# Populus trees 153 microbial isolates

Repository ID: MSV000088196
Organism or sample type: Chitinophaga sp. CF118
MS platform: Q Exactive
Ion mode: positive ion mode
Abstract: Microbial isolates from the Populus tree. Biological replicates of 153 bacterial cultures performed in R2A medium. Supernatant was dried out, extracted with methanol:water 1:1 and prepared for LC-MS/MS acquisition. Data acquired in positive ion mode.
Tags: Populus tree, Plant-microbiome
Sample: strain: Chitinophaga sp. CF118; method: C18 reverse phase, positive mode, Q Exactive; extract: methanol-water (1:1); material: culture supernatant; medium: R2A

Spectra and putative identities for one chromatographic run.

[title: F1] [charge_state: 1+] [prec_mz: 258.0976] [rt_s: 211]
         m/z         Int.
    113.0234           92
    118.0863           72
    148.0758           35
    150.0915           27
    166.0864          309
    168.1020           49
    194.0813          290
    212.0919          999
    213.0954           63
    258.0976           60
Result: C11H16NO6+; most likely C11H15NO6 as [M+H]+. No structure assigned. Class: Carboxylic acids and derivatives.
Peak formulas, by exact mass: 113.0234 = C5H5O3+; 118.0863 = C5H12NO2+; 166.0864 = C9H12NO2+ loss of C2H4O4; 168.1020 = C9H14NO2+ loss of C2H2O4; 194.0813 = C10H12NO3+ loss of CH2O2 + H2O; 212.0919 = C10H14NO4+ loss of CH2O2; 258.0976 = C11H16NO6+ (precursor)

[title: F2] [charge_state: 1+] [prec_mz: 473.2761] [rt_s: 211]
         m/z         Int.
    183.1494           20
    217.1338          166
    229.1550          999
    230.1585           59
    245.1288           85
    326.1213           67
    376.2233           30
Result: C25H37N4O5+; most likely C25H36N4O5 as [M+H]+. No structure assigned.
Peak formulas, by exact mass: 217.1338 = C13H17N2O+; 229.1550 = C11H21N2O3+; 245.1288 = C14H17N2O2+
Chance of each structure for C25H36N4O5 [M+H]+: CCC(C)C(NC(=O)C1CCCN1C(=O)C(Cc1ccccc1)NC(=O)C1CCCN1)C(=O)O (in silico): 0.19; CC(C)CC(NC(=O)C1CCCN1C(=O)C(Cc1ccccc1)NC(=O)C1CCCN1)C(=O)O (in silico): 0.03; something else: 0.78

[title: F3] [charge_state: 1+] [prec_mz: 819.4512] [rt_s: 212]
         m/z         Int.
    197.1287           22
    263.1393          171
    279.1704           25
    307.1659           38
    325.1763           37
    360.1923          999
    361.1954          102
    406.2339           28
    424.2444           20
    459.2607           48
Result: No annotation.

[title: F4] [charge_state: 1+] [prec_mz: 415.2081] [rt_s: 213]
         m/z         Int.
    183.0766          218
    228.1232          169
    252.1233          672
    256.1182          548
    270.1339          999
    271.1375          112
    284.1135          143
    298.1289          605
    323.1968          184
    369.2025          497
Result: C19H31N2O8+; most likely C19H30N2O8 as [M+H]+. No structure assigned.
Peak formulas, by exact mass: 183.0766 = C8H11N2O3+; 228.1232 = C11H18NO4+; 252.1233 = C13H18NO4+; 256.1182 = C12H18NO5+; 270.1339 = C13H20NO5+; 284.1135 = C13H18NO6+; 298.1289 = C14H20NO6+; 323.1968 = C17H27N2O4+ loss of C2H4O4; 369.2025 = C18H29N2O6+ loss of CH2O2

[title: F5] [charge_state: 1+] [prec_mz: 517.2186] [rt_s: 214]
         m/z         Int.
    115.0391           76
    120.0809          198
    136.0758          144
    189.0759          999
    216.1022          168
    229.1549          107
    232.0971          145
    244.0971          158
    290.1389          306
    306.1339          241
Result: C26H33N2O9+; most likely C26H32N2O9 as [M+H]+. No structure assigned.
Peak formulas, by exact mass: 115.0391 = C5H7O3+; 136.0758 = C8H10NO+; 189.0759 = C8H13O5+; 216.1022 = C13H14NO2+; 229.1549 = C11H21N2O3+; 232.0971 = C13H14NO3+; 244.0971 = C14H14NO3+; 290.1389 = C16H20NO4+; 306.1339 = C16H20NO5+

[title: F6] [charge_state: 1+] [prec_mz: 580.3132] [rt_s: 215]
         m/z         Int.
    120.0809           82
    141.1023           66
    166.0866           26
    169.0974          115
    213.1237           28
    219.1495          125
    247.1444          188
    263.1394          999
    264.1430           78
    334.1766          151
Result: C31H42N5O6+; most likely C31H41N5O6 as [M+H]+. No structure assigned. Class: Polypeptides.
Peak formulas, by exact mass: 141.1023 = C7H13N2O+; 169.0974 = C8H13N2O2+; 219.1495 = C13H19N2O+; 247.1444 = C14H19N2O2+; 263.1394 = C14H19N2O3+; 334.1766 = C17H24N3O4+
Chance of each structure for C31H41N5O6 [M+H]+: CC(NC(=O)C(NC(=O)C(N)Cc1ccccc1)C(C)C)C(=O)N1CCCC1C(=O)NC(Cc1ccccc1)C(=O)O (in silico): 0.21; something else: 0.79

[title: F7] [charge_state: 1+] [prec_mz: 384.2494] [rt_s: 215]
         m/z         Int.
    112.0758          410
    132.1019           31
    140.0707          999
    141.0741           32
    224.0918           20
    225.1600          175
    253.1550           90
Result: C19H34N3O5+; most likely C19H33N3O5 as [M+H]+. No structure assigned.
Peak formulas, by exact mass: 112.0758 = C6H10NO+; 140.0707 = C7H10NO2+; 225.1600 = C12H21N2O2+; 253.1550 = C13H21N2O3+

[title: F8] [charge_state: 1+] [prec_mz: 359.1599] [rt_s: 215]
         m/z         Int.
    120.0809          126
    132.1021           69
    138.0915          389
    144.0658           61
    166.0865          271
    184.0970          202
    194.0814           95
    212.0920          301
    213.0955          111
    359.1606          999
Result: The ion is C19H23N2O5+.
Peak formulas, by exact mass: 132.1021 = C6H14NO2+; 138.0915 = C8H12NO+; 144.0658 = C6H10NO3+; 166.0865 = C9H12NO2+; 184.0970 = C9H14NO3+; 194.0814 = C10H12NO3+; 212.0920 = C10H14NO4+; 359.1606 = C19H23N2O5+ (precursor)

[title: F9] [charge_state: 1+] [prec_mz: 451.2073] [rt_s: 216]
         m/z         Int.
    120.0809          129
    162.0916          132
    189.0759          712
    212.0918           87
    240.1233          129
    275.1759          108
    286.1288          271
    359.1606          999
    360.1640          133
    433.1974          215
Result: C22H31N2O8+; most likely C22H30N2O8 as [M+H]+. No structure assigned. Class: Carboxylic acids and derivatives.
Peak formulas, by exact mass: 162.0916 = C10H12NO+; 189.0759 = C8H13O5+; 212.0918 = C10H14NO4+; 240.1233 = C12H18NO4+; 275.1759 = C16H23N2O2+; 286.1288 = C13H20NO6+; 359.1606 = C19H23N2O5+ loss of C3H8O3; 433.1974 = C22H29N2O7+ loss of H2O

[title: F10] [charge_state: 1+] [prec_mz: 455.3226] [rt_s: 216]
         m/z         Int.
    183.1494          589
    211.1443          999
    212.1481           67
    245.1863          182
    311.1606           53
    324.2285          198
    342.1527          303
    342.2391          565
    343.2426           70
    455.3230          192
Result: C23H43N4O5+; most likely C23H42N4O5 as [M+H]+. No structure assigned.
Peak formulas, by exact mass: 183.1494 = C10H19N2O+; 211.1443 = C11H19N2O2+; 245.1863 = C12H25N2O3+; 311.1606 = C15H23N2O5+; 324.2285 = C17H30N3O3+; 342.2391 = C17H32N3O4+; 455.3230 = C23H43N4O5+ (precursor)

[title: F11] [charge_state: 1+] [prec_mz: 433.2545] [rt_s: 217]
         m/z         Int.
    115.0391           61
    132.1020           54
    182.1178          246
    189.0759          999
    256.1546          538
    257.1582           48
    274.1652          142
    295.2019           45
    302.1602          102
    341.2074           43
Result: C20H37N2O8+; most likely C20H36N2O8 as [M+H]+. No structure assigned. Class: Carboxylic acids and derivatives.
Peak formulas, by exact mass: 115.0391 = C5H7O3+; 132.1020 = C6H14NO2+; 182.1178 = C10H16NO2+; 189.0759 = C8H13O5+; 256.1546 = C13H22NO4+; 274.1652 = C13H24NO5+; 295.2019 = C16H27N2O3+; 302.1602 = C14H24NO6+; 341.2074 = C17H29N2O5+ loss of C3H8O3

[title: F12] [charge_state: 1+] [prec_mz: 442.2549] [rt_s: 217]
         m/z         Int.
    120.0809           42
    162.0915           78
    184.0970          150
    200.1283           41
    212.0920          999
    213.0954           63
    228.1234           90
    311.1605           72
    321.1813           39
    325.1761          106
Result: C21H36N3O7+; most likely C21H35N3O7 as [M+H]+. No structure assigned. Class: Carboxylic acids and derivatives.
Peak formulas, by exact mass: 162.0915 = C10H12NO+; 184.0970 = C9H14NO3+; 200.1283 = C10H18NO3+; 212.0920 = C10H14NO4+; 228.1234 = C11H18NO4+; 311.1605 = C15H23N2O5+; 325.1761 = C16H25N2O5+

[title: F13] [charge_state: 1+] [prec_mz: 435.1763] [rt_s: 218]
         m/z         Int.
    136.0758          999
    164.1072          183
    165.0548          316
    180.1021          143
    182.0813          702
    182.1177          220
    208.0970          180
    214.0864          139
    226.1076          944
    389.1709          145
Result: C21H27N2O8+; most likely C21H26N2O8 as [M+H]+. No structure assigned. Class: Carboxylic acids and derivatives.
Peak formulas, by exact mass: 136.0758 = C8H10NO+; 164.1072 = C10H14NO+; 165.0548 = C9H9O3+; 180.1021 = C10H14NO2+; 182.0813 = C9H12NO3+; 182.1177 = C10H16NO2+; 208.0970 = C11H14NO3+; 214.0864 = C13H12NO2+; 226.1076 = C11H16NO4+; 389.1709 = C20H25N2O6+ loss of CH2O2

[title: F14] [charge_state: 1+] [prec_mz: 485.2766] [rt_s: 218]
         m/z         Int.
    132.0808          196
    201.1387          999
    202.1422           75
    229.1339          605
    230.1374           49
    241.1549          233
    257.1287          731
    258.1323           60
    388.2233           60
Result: C26H37N4O5+; most likely C26H36N4O5 as [M+H]+. No structure assigned. Class: Carboxylic acids and derivatives.
Peak formulas, by exact mass: 132.0808 = C9H10N+; 201.1387 = C13H17N2+; 229.1339 = C14H17N2O+; 241.1549 = C12H21N2O3+; 257.1287 = C15H17N2O2+; 388.2233 = C21H30N3O4+ loss of C5H7NO

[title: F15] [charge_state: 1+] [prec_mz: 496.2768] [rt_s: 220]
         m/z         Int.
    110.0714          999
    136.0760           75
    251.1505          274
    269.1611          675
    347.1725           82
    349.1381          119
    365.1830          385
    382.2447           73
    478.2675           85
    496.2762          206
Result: C23H38N5O7+; most likely C23H37N5O7 as [M+H]+. No structure assigned. Class: Carboxylic acids and derivatives.
Peak formulas, by exact mass: 110.0714 = C5H8N3+; 136.0760 = C8H10NO+; 251.1505 = C12H19N4O2+; 269.1611 = C12H21N4O3+; 347.1725 = C17H23N4O4+; 349.1381 = C15H19N5O5+•; 365.1830 = C17H25N4O5+; 382.2447 = C18H32N5O4+; 478.2675 = C23H36N5O6+ loss of H2O; 496.2762 = C23H38N5O7+ (precursor)

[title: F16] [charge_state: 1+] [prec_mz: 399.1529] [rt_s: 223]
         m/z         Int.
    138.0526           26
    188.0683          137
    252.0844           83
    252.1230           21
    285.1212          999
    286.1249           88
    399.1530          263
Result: C19H24N2NaO6+; most likely C19H24N2O6 as [M+Na]+. No structure assigned.
Peak formulas, by exact mass: 188.0683 = C9H11NNaO2+; 252.0844 = C10H15NNaO5+; 285.1212 = C14H18N2NaO3+; 399.1530 = C19H24N2NaO6+ (precursor)

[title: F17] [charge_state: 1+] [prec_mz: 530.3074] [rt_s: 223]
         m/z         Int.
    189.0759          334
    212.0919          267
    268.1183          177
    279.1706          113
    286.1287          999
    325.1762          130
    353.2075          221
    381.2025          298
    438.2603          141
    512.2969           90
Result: C25H44N3O9+; most likely C25H43N3O9 as [M+H]+. No structure assigned. Class: Carboxylic acids and derivatives.
Peak formulas, by exact mass: 189.0759 = C8H13O5+; 212.0919 = C10H14NO4+; 268.1183 = C13H18NO5+; 279.1706 = C15H23N2O3+; 286.1287 = C13H20NO6+; 325.1762 = C16H25N2O5+; 353.2075 = C18H29N2O5+; 381.2025 = C19H29N2O6+; 438.2603 = C22H36N3O6+ loss of C3H8O3; 512.2969 = C25H42N3O8+ loss of H2O

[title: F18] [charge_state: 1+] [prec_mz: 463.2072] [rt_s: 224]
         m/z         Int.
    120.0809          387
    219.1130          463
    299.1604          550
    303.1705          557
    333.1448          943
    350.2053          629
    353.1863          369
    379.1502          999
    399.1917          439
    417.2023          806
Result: C23H31N2O8+; most likely C23H30N2O8 as [M+H]+. No structure assigned.
Peak formulas, by exact mass: 219.1130 = C12H15N2O2+; 299.1604 = C14H23N2O5+; 303.1705 = C17H23N2O3+; 333.1448 = C17H21N2O5+; 353.1863 = C21H25N2O3+; 379.1502 = C18H23N2O7+ loss of C5H8O; 399.1917 = C22H27N2O5+ loss of CH2O2 + H2O; 417.2023 = C22H29N2O6+ loss of CH2O2

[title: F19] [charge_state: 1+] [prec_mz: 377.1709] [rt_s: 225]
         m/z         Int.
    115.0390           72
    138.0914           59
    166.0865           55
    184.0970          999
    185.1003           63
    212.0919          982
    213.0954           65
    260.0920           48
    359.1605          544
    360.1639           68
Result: C19H25N2O6+; most likely C19H24N2O6 as [M+H]+. No structure assigned. Class: Carboxylic acids and derivatives.
Peak formulas, by exact mass: 115.0390 = C5H7O3+; 138.0914 = C8H12NO+; 166.0865 = C9H12NO2+; 184.0970 = C9H14NO3+; 212.0919 = C10H14NO4+; 260.0920 = C14H14NO4+; 359.1605 = C19H23N2O5+ loss of H2O
Chance of each structure for C19H24N2O6 [M+H]+: O=C(O)CCCC(=O)N1CCCC1C(=O)NC(Cc1ccccc1)C(=O)O (in silico): 0.16; something else: 0.84

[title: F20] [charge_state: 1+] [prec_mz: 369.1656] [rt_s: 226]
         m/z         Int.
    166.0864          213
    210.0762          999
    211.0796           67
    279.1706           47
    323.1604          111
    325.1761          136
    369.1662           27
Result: C17H25N2O7+; most likely C17H24N2O7 as [M+H]+. No structure assigned. Class: Carboxylic acids and derivatives.
Peak formulas, by exact mass: 166.0864 = C9H12NO2+; 210.0762 = C10H12NO4+; 279.1706 = C15H23N2O3+ loss of C2H2O4; 323.1604 = C16H23N2O5+ loss of CH2O2; 325.1761 = C16H25N2O5+ loss of CO2; 369.1662 = C17H25N2O7+ (precursor)

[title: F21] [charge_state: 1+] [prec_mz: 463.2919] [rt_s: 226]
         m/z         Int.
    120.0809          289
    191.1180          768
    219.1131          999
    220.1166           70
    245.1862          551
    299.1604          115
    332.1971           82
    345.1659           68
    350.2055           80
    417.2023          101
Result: C24H39N4O5+; most likely C24H38N4O5 as [M+H]+. No structure assigned. Class: Polypeptides.
Peak formulas, by exact mass: 191.1180 = C11H15N2O+; 219.1131 = C12H15N2O2+; 245.1862 = C12H25N2O3+; 299.1604 = C14H23N2O5+; 332.1971 = C18H26N3O3+

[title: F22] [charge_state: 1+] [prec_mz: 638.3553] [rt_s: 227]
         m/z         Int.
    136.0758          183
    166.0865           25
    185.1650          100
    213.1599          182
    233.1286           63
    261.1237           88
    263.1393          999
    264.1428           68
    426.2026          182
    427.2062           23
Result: C34H48N5O7+; most likely C34H47N5O7 as [M+H]+. No structure assigned. Class: Polypeptides.
Peak formulas, by exact mass: 136.0758 = C8H10NO+; 185.1650 = C10H21N2O+; 213.1599 = C11H21N2O2+; 233.1286 = C13H17N2O2+; 261.1237 = C14H17N2O3+; 263.1393 = C14H19N2O3+; 426.2026 = C23H28N3O5+

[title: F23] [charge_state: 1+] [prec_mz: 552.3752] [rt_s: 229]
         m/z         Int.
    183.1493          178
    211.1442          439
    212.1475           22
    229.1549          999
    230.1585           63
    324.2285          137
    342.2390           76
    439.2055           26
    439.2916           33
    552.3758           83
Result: C28H50N5O6+; most likely C28H49N5O6 as [M+H]+. No structure assigned. Class: Carboxylic acids and derivatives.
Peak formulas, by exact mass: 183.1493 = C10H19N2O+; 211.1442 = C11H19N2O2+; 229.1549 = C11H21N2O3+; 324.2285 = C17H30N3O3+; 342.2390 = C17H32N3O4+; 552.3758 = C28H50N5O6+ (precursor)
Chance of each structure for C28H49N5O6 [M+H]+: CC(C)CC(N)C(=O)N1CCCC1C(=O)NC(CC(C)C)C(=O)N1CCCC1C(=O)NC(CC(C)C)C(=O)O: 0.33; CCC(C)C(N)C(=O)N1CCCC1C(=O)NC(C(=O)N1CCCC1C(=O)NC(C(=O)O)C(C)CC)C(C)CC (in silico): 0.10; something else: 0.57

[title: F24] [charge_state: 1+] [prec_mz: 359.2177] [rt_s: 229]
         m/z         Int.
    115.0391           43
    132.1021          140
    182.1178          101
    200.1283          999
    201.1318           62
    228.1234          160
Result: C17H31N2O6+; most likely C17H30N2O6 as [M+H]+. No structure assigned. Class: Carboxylic acids and derivatives.
Peak formulas, by exact mass: 115.0391 = C5H7O3+; 132.1021 = C6H14NO2+; 182.1178 = C10H16NO2+; 200.1283 = C10H18NO3+; 228.1234 = C11H18NO4+

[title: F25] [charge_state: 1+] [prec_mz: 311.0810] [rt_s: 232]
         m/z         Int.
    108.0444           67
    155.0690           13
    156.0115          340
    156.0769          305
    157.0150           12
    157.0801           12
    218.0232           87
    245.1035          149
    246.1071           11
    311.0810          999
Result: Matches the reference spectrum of Sulfadimethoxine. Formula C12H14N4O4S, ion [M+H]+, structure S(=O)(=O)(Nc1cc(OC)nc(OC)n1)c1ccc(N)cc1. Class: Benzenoids / Benzene and substituted derivatives.
Peak formulas, by exact mass: 108.0444 = C6H6NO+; 156.0115 = C6H6NO2S+; 156.0769 = C6H10N3O2+; 218.0232 = C6H8N3O4S+ loss of C6H7N; 245.1035 = C12H13N4O2+ loss of H2O2S; 311.0810 = C12H15N4O4S+ (precursor)

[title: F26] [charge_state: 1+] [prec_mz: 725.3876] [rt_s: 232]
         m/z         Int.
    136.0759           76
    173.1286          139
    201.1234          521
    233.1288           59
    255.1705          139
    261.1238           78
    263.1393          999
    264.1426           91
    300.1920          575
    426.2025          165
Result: C37H53N6O9+; most likely C37H52N6O9 as [M+H]+. No structure assigned.
Peak formulas, by exact mass: 136.0759 = C8H10NO+; 173.1286 = C8H17N2O2+; 201.1234 = C9H17N2O3+; 233.1288 = C13H17N2O2+; 255.1705 = C13H23N2O3+; 261.1238 = C14H17N2O3+; 263.1393 = C14H19N2O3+; 300.1920 = C14H26N3O4+; 426.2025 = C23H28N3O5+
Chance of each structure for C37H52N6O9 [M+H]+: CC(C)CC(NC(=O)C(N)CO)C(=O)NC(C(=O)NC(Cc1ccc(O)cc1)C(=O)N1CCCC1C(=O)NC(Cc1ccccc1)C(=O)O)C(C)C (in silico): 0.10; something else: 0.90

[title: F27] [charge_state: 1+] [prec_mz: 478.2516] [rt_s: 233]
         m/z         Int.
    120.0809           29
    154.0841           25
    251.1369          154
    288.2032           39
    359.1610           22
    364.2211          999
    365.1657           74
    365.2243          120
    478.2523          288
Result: C22H37N3NaO7+; most likely C22H37N3O7 as [M+Na]+. No structure assigned.
Peak formulas, by exact mass: 251.1369 = C11H20N2NaO3+; 364.2211 = C17H31N3NaO4+; 478.2523 = C22H37N3NaO7+ (precursor)

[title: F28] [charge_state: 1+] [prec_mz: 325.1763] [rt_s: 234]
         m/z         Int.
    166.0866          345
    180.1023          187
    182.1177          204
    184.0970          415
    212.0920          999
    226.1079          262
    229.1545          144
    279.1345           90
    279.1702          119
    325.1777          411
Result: Tentative composition C16H25N2O5+. Possibly formed in the source.
Peak formulas, by exact mass: 166.0866 = C9H12NO2+; 180.1023 = C10H14NO2+; 182.1177 = C10H16NO2+; 184.0970 = C9H14NO3+; 212.0920 = C10H14NO4+; 226.1079 = C11H16NO4+ loss of C5H9NO; 229.1545 = C11H21N2O3+ loss of C5H4O2; 279.1345 = C14H19N2O4+ loss of C2H6O; 279.1702 = C15H23N2O3+ loss of CH2O2; 325.1777 = C16H25N2O5+ (precursor)

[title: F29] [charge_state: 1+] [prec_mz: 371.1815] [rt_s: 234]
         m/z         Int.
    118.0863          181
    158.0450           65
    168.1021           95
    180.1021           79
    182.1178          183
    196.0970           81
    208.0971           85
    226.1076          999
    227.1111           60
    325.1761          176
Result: C17H27N2O7+; most likely C17H26N2O7 as [M+H]+. No structure assigned.
Peak formulas, by exact mass: 118.0863 = C5H12NO2+; 158.0450 = C6H8NO4+; 168.1021 = C9H14NO2+; 180.1021 = C10H14NO2+; 182.1178 = C10H16NO2+; 196.0970 = C10H14NO3+; 208.0971 = C11H14NO3+; 226.1076 = C11H16NO4+; 325.1761 = C16H25N2O5+ loss of CH2O2

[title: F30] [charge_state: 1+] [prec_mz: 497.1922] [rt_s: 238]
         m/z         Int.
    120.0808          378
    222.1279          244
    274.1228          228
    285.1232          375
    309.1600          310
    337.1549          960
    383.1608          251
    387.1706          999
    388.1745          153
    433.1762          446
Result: C26H29N2O8+; most likely C26H28N2O8 as [M+H]+. No structure assigned. Class: Carboxylic acids and derivatives.
Peak formulas, by exact mass: 222.1279 = C16H16N+; 274.1228 = C19H16NO+; 285.1232 = C16H17N2O3+; 309.1600 = C19H21N2O2+; 337.1549 = C20H21N2O3+; 383.1608 = C21H23N2O5+; 387.1706 = C24H23N2O3+; 433.1762 = C25H25N2O5+ loss of CH2O2 + H2O
